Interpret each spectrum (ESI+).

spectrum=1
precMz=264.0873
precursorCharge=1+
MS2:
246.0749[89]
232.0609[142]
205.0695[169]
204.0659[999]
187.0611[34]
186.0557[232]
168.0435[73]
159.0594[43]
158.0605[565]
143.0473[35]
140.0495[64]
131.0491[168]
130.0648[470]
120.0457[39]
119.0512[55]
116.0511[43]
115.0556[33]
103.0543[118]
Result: C13H14NO5+; most likely C13H13NO5 as [M+H]+. No structure assigned. Retention 3.8 min.
Peak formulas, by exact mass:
  232.0609 C12H10NO4+ loss of CH4O
  204.0659 C11H10NO3+ loss of C2H4O2
  186.0557 C11H8NO2+ loss of C2H6O3
  168.0435 C11H6NO+ loss of C2H8O4
  158.0605 C10H8NO+
  140.0495 C10H6N+
  131.0491 C9H7O+
  130.0648 C9H8N+
  103.0543 C8H7+

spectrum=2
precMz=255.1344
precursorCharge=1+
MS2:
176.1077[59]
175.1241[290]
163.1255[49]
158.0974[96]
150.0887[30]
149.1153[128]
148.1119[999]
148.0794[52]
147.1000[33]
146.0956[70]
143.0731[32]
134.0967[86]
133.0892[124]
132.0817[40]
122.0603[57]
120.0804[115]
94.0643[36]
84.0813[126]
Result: C12H19N2O4+; most likely C12H18N2O4 as [M+H]+. No structure assigned. Retention 0.8 min.
Ranked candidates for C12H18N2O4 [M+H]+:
  pyrraline, NC(CCCCn1c(C=O)ccc1CO)C(=O)O, p=0.30
  something else, p=0.70
Peak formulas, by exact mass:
  176.1077 C11H14NO+ loss of CH5NO3
  148.1119 C10H14N+
  146.0956 C10H12N+
  134.0967 C9H12N+
  133.0892 C9H11N+•
  122.0603 C7H8NO+
  120.0804 C8H10N+
  84.0813 C5H10N+

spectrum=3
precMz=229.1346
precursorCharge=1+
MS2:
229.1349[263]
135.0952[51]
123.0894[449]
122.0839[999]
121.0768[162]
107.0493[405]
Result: C14H17N2O+; most likely C14H16N2O as [M+H]+. No structure assigned. Retention 4.5 min.
Peak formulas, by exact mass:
  229.1349 precursor
  122.0839 C7H10N2+•
  121.0768 C7H9N2+
  107.0493 C7H7O+

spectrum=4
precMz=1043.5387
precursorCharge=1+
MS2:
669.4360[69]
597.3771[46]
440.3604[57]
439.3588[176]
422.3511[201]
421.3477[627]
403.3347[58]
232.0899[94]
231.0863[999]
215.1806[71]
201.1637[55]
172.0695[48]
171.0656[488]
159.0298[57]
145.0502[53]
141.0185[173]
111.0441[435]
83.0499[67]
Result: C52H83O21+; most likely C52H82O21 as [M+H]+. No structure assigned. Likely class: Prenol lipids. Retention 5.9 min.
Peak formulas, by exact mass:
  669.4360 C40H61O8+
  597.3771 C36H53O7+
  421.3477 C30H45O+
  403.3347 C30H43+
  231.0863 C10H15O6+
  201.1637 C15H21+
  171.0656 C8H11O4+
  145.0502 C6H9O4+
  141.0185 C6H5O4+
  111.0441 C6H7O2+
  83.0499 C5H7O+

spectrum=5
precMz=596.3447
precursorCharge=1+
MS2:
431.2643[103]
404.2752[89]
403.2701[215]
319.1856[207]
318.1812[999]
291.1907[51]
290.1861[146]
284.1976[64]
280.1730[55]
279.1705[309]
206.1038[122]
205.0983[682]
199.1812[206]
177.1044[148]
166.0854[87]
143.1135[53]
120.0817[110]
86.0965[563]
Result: C32H46N5O6+; most likely C32H45N5O6 as [M+H]+. No structure assigned. Likely class: Polypeptides. Retention 4.9 min.
Peak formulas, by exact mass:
  431.2643 C23H35N4O4+
  403.2701 C22H35N4O3+
  318.1812 C17H24N3O3+
  290.1861 C16H24N3O2+
  284.1976 C14H26N3O3+
  279.1705 C15H23N2O3+
  199.1812 C11H23N2O+
  166.0854 C9H12NO2+
  120.0817 C8H10N+
  86.0965 C5H12N+

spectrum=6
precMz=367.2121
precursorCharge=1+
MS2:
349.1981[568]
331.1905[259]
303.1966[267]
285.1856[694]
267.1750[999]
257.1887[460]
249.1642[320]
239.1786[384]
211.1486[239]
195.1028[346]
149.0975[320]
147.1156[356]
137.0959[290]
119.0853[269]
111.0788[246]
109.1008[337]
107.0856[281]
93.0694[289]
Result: C20H31O6+; most likely C20H30O6 as [M+H]+. No structure assigned. Retention 3.9 min.
Peak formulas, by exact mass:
  331.1905 C20H27O4+ loss of 2 H2O
  285.1856 C19H25O2+ loss of CH6O4
  267.1750 C19H23O+
  249.1642 C19H21+
  239.1786 C18H23+
  137.0959 C9H13O+
  119.0853 C9H11+
  109.1008 C8H13+
  107.0856 C8H11+
  93.0694 C7H9+

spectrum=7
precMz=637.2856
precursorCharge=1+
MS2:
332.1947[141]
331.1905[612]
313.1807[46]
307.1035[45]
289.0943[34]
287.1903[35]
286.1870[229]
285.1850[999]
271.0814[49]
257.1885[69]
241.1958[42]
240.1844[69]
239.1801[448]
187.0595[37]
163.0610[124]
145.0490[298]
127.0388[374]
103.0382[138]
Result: The ion is C32H45O13+. Retention 5.2 min.
Peak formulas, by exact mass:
  331.1905 C20H27O4+
  313.1807 C20H25O3+
  285.1850 C19H25O2+
  271.0814 C12H15O7+
  241.1958 C18H25+
  239.1801 C18H23+
  163.0610 C6H11O5+
  145.0490 C6H9O4+
  127.0388 C6H7O3+
  103.0382 C4H7O3+

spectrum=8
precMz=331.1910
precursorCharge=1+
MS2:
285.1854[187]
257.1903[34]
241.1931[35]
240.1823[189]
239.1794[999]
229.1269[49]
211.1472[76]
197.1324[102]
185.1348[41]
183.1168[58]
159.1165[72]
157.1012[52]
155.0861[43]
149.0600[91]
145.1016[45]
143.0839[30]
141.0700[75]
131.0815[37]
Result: The ion is C20H27O4+. Retention 5.1 min.
Peak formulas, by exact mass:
  285.1854 C19H25O2+ loss of CH2O2
  239.1794 C18H23+ loss of C2H4O4
  211.1472 C16H19+
  197.1324 C15H17+
  183.1168 C14H15+
  159.1165 C12H15+
  157.1012 C12H13+
  155.0861 C12H11+
  149.0600 C9H9O2+
  145.1016 C11H13+
  141.0700 C11H9+

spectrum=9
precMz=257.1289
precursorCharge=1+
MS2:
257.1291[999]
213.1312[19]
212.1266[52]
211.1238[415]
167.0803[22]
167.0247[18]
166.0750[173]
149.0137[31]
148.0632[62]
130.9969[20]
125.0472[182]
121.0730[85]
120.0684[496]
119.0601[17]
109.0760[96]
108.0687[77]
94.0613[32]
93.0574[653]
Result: The ion is C15H17N2O2+. Retention 3.5 min.
Peak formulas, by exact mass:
  257.1291 precursor
  211.1238 C14H15N2+ loss of CH2O2
  125.0472 C6H7NO2+•
  120.0684 C7H8N2+•
  109.0760 C6H9N2+
  108.0687 C6H8N2+•
  93.0574 C6H7N+•

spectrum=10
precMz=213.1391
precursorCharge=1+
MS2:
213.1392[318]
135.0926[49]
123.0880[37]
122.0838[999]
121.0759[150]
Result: C14H17N2+; most likely C14H16N2 as [M+H]+. No structure assigned. Retention 5.7 min.
Ranked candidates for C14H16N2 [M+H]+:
  3,5-dimethyl-2-(2-phenylethyl)pyrazine, Cc1cnc(CCc2ccccc2)c(C)n1, p=0.09
  2,5-dimethyl-3-(2-phenylethyl)pyrazine, Cc1cnc(C)c(CCc2ccccc2)n1 (in silico), p=0.03
  something else, p=0.88
Peak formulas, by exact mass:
  213.1392 precursor
  135.0926 C8H11N2+ loss of C6H6
  122.0838 C7H10N2+•
  121.0759 C7H9N2+ loss of C7H8

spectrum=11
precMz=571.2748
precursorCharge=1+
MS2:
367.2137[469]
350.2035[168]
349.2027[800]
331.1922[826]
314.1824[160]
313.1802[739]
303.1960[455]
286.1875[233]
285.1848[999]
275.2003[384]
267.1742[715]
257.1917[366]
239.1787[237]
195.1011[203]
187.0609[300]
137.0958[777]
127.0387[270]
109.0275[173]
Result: C28H43O12+; most likely C28H42O12 as [M+H]+. No structure assigned. Retention 4.3 min.
Peak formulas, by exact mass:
  313.1802 C20H25O3+
  303.1960 C19H27O3+
  285.1848 C19H25O2+
  275.2003 C18H27O2+
  267.1742 C19H23O+
  239.1787 C18H23+
  195.1011 C11H15O3+
  187.0609 C8H11O5+
  137.0958 C9H13O+
  127.0387 C6H7O3+
  109.0275 C6H5O2+

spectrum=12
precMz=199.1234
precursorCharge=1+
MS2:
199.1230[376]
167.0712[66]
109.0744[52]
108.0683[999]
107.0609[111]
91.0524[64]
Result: C13H15N2+; most likely C13H14N2 as [M+H]+. No structure assigned. Retention 5.4 min.
Peak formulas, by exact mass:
  199.1230 precursor
  108.0683 C6H8N2+•
  107.0609 C6H7N2+ loss of C7H8

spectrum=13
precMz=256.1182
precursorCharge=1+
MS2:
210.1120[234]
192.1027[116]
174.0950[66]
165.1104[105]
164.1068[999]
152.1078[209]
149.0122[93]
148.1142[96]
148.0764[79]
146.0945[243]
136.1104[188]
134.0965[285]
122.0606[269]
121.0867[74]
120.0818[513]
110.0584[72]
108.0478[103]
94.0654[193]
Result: C12H18NO5+; most likely C12H17NO5 as [M+H]+. No structure assigned. Retention 3.0 min.
Peak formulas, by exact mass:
  210.1120 C11H16NO3+ loss of CH2O2
  192.1027 C11H14NO2+ loss of CH2O2 + H2O
  164.1068 C10H14NO+ loss of C2H4O4
  152.1078 C9H14NO+
  148.0764 C9H10NO+
  134.0965 C9H12N+
  122.0606 C7H8NO+
  94.0654 C6H8N+

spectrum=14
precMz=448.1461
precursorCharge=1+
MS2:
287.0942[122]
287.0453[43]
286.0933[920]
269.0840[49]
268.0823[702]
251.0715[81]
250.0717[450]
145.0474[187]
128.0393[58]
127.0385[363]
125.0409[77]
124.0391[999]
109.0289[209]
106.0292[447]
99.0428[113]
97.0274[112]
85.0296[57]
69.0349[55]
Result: C18H26NO12+; most likely C18H25NO12 as [M+H]+. No structure assigned. Retention 0.4 min.
Ranked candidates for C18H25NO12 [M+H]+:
  O=C(OCC1OC(OC2(CO)OC(CO)C(O)C2O)C(O)C(O)C1O)c1cccnc1 (in silico), p=0.16
  O=C(OCC1OC(OC2OC(CO)C(O)C(O)C2O)C(O)C(O)C1O)c1cccnc1 (in silico), p=0.05
  something else, p=0.79
Peak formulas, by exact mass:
  268.0823 C12H14NO6+
  250.0717 C12H12NO5+
  127.0385 C6H7O3+
  124.0391 C6H6NO2+
  109.0289 C6H5O2+
  106.0292 C6H4NO+
  97.0274 C5H5O2+

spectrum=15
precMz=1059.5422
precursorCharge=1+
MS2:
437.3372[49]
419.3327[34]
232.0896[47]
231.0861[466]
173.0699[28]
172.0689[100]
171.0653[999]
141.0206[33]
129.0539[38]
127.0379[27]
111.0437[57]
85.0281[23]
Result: The ion is C52H83O22+. Likely class: Prenol lipids. Retention 5.0 min.
Peak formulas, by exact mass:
  231.0861 C10H15O6+
  171.0653 C8H11O4+
  111.0437 C6H7O2+

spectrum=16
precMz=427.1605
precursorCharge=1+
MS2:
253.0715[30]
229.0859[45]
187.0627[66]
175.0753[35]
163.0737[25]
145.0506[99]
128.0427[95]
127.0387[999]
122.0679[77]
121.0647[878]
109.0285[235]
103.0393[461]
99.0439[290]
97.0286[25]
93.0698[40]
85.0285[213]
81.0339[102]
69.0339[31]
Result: The ion is C20H27O10+. Retention 3.5 min.
Ranked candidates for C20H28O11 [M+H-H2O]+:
  CC(O)(CC(=O)O)CC(=O)OCC1OC(Oc2ccc(CCO)cc2)C(O)C(O)C1O, p=0.21
  something else, p=0.79
Peak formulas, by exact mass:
  229.0859 C14H13O3+
  127.0387 C6H7O3+
  121.0647 C8H9O+
  109.0285 C6H5O2+
  103.0393 C4H7O3+
  99.0439 C5H7O2+
  85.0285 C4H5O2+
  81.0339 C5H5O+

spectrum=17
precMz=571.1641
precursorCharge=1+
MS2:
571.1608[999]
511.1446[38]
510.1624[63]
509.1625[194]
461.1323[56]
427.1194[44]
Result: C23H32NaO15+; most likely C23H32O15 as [M+Na]+. No structure assigned. Retention 2.7 min.
Ranked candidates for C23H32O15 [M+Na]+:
  CC(O)(CC(=O)O)CC(=O)OCC1OC(Oc2ccc(O)cc2)C(OC2OCC(O)(CO)C2O)C(O)C1O (in silico), p=0.19
  something else, p=0.81
Peak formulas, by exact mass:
  571.1608 precursor
  511.1446 C23H27O13+ loss of H5NaO2
  509.1625 C22H30NaO12+ loss of CH2O3

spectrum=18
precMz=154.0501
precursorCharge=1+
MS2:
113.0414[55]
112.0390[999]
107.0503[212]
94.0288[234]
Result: C7H8NO3+; most likely C7H7NO3 as [M+H]+. No structure assigned. Likely class: Pyridines and derivatives. Retention 1.5 min.
Peak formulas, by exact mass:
  112.0390 C5H6NO2+ loss of C2H2O
  94.0288 C5H4NO+ loss of C2H4O2

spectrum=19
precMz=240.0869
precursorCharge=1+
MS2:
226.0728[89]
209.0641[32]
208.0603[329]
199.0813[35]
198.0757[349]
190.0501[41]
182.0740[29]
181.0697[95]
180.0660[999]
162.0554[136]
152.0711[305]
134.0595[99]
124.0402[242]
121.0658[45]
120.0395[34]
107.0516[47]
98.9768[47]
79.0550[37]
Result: C11H14NO5+; most likely C11H13NO5 as [M+H]+. No structure assigned. Retention 3.4 min.
Peak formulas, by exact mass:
  208.0603 C10H10NO4+ loss of CH4O
  198.0757 C9H12NO4+ loss of C2H2O
  190.0501 C10H8NO3+ loss of CH6O2
  180.0660 C9H10NO3+ loss of C2H4O2
  162.0554 C9H8NO2+ loss of C2H6O3
  152.0711 C8H10NO2+ loss of C3H4O3
  134.0595 C8H8NO+
  124.0402 C6H6NO2+

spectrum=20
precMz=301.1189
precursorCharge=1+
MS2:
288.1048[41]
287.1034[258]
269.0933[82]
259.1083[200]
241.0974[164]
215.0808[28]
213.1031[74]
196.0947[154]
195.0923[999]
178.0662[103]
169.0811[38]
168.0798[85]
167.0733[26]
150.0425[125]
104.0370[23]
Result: C16H17N2O4+; most likely C16H16N2O4 as [M+H]+. No structure assigned. Likely class: Carboxylic acids and derivatives. Retention 4.5 min.
Ranked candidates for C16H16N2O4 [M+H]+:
  COC(=O)c1ccc(NC(Cc2ccccc2)C(=O)O)cn1 (in silico), p=0.22
  something else, p=0.78
Peak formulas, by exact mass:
  287.1034 C15H15N2O4+ loss of CH2
  259.1083 C14H15N2O3+ loss of C2H2O
  241.0974 C14H13N2O2+ loss of C2H4O2
  213.1031 C13H13N2O+ loss of C3H4O3
  195.0923 C13H11N2+
  168.0798 C12H10N+
  150.0425 C7H6N2O2+•

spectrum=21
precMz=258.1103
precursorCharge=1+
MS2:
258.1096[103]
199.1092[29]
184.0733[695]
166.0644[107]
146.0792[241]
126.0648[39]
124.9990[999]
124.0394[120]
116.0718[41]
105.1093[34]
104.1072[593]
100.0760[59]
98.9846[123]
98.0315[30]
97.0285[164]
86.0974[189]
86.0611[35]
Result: The ion is C8H21NO6P+. Likely class: Glycerophospholipids. Retention 0.3 min.
Peak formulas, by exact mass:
  258.1096 precursor
  184.0733 C5H15NO4P+ loss of C3H6O2
  124.9990 C2H6O4P+
  124.0394 C6H6NO2+
  104.1072 C5H14NO+
  100.0760 C5H10NO+
  98.9846 H4O4P+
  97.0285 C5H5O2+
  86.0974 C5H12N+

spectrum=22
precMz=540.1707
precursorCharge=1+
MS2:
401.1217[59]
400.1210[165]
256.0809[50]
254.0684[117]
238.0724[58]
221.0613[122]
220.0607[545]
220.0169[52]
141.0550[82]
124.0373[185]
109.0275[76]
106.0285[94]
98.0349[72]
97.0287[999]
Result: C24H30NO13+; most likely C24H29NO13 as [M+H]+. No structure assigned. Likely class: Organooxygen compounds. Retention 2.9 min.
Peak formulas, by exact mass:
  256.0809 C11H14NO6+
  220.0607 C11H10NO4+
  141.0550 C7H9O3+
  109.0275 C6H5O2+
  106.0285 C6H4NO+
  97.0287 C5H5O2+

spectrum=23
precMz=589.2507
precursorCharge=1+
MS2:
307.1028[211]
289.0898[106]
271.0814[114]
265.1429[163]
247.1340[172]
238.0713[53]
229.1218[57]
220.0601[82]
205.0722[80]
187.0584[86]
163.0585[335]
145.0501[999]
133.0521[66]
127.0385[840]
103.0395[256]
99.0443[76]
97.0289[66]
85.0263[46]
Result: C27H41O14+; most likely C27H40O14 as [M+H]+. No structure assigned. Retention 3.5 min.
Ranked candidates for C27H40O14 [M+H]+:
  CC(=CC=CC1(O)C2(C)COC1(C)CC(OC1OC(COC(=O)CC(C)(O)CC(=O)O)C(O)C(O)C1O)C2)C(=O)O, p=0.22
  CC(C=CC1(O)C2(C)COC1(C)CC(OC1OC(COC(=O)CC(C)(O)CC(=O)O)C(O)C(O)C1O)C2)=CC(=O)O (in silico), p=0.15
  something else, p=0.63
Peak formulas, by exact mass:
  307.1028 C12H19O9+
  271.0814 C12H15O7+
  265.1429 C15H21O4+
  229.1218 C15H17O2+
  145.0501 C6H9O4+
  127.0385 C6H7O3+
  103.0395 C4H7O3+
  99.0443 C5H7O2+
  97.0289 C5H5O2+

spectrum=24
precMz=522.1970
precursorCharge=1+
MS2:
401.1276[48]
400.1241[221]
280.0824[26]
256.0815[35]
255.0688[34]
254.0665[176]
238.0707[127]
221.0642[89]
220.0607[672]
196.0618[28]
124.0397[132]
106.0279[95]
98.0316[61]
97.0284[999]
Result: C25H32NO11+; most likely C25H31NO11 as [M+H]+. No structure assigned. Retention 4.2 min.
Ranked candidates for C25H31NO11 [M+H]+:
  O=C(OCC1(O)COC(OC2C(OCCc3ccccc3)OC(CO)C(O)C2O)C1O)c1cccnc1 (in silico), p=0.17
  something else, p=0.83
Peak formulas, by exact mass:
  400.1241 C17H22NO10+
  254.0665 C11H12NO6+
  238.0707 C11H12NO5+
  220.0607 C11H10NO4+
  124.0397 C6H6NO2+
  106.0279 C6H4NO+
  97.0284 C5H5O2+

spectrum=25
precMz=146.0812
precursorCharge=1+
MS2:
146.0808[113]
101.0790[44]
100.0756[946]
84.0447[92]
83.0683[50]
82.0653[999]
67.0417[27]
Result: The ion is C6H12NO3+. Likely class: Carboxylic acids and derivatives. Possibly an in-source product of scan 21. Retention 0.3 min.
Peak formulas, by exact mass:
  146.0808 precursor
  100.0756 C5H10NO+ loss of CH2O2
  84.0447 C4H6NO+ loss of C2H6O2
  82.0653 C5H8N+ loss of CH2O2 + H2O

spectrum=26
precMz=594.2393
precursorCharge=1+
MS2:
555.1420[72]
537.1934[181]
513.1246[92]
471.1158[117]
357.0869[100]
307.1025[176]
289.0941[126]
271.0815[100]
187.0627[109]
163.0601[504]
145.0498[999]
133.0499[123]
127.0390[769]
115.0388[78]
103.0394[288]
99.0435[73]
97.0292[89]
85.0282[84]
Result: C25H40NO15+; most likely C25H36O15 as [M+NH4]+. No structure assigned. Retention 3.6 min.
Peak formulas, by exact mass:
  307.1025 C12H19O9+
  289.0941 C15H15NO5+•
  271.0815 C12H15O7+
  187.0627 C11H9NO2+•
  163.0601 C6H11O5+
  145.0498 C6H9O4+
  133.0499 C5H9O4+
  127.0390 C6H7O3+
  115.0388 C5H7O3+
  103.0394 C4H7O3+
  99.0435 C5H7O2+
  97.0292 C5H5O2+
  85.0282 C4H5O2+

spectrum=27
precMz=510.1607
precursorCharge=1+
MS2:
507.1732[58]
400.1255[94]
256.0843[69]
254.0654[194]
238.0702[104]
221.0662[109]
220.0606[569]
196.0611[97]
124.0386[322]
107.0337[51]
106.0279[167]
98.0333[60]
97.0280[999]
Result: C23H28NO12+; most likely C23H27NO12 as [M+H]+. No structure assigned. Retention 2.4 min.
Ranked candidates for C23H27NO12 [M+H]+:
  O=C(OCC1(O)COC(OC2C(Oc3ccc(O)cc3)OC(CO)C(O)C2O)C1O)c1cccnc1 (in silico), p=0.22
  something else, p=0.78
Peak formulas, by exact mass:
  254.0654 C11H12NO6+
  238.0702 C11H12NO5+
  220.0606 C11H10NO4+
  196.0611 C9H10NO4+
  124.0386 C6H6NO2+
  106.0279 C6H4NO+
  97.0280 C5H5O2+

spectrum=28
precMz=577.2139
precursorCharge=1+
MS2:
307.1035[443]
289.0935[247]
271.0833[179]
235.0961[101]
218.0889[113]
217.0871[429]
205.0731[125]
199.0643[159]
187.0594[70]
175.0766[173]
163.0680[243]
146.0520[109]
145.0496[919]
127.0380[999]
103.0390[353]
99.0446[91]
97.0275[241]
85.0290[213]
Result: The ion is C25H37O15+. This ion alone may not settle the call. Retention 3.5 min.
Peak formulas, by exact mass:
  235.0961 C13H15O4+
  187.0594 C8H11O5+
  145.0496 C6H9O4+
  127.0380 C6H7O3+
  103.0390 C4H7O3+
  99.0446 C5H7O2+
  97.0275 C5H5O2+
  85.0290 C4H5O2+

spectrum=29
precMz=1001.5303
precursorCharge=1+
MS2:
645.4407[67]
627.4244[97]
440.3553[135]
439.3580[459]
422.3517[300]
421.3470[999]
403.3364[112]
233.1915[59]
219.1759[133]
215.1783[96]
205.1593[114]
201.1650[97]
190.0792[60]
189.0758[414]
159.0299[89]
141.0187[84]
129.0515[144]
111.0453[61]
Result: C50H81O20+; most likely C50H80O20 as [M+H]+. No structure assigned. Retention 5.5 min.
Peak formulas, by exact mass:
  645.4407 C31H65O13+
  627.4244 C38H59O7+
  439.3580 C30H47O2+
  421.3470 C30H45O+
  403.3364 C30H43+
  205.1593 C14H21O+
  189.0758 C8H13O5+
  141.0187 C6H5O4+

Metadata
Source given for the study: food metagenome
MS platform: maXis
Method: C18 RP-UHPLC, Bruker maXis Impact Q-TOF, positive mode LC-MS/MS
Material: food and beverage
Extract: ethanol
Study: Global Foodomics dataset 3500
Keywords: food
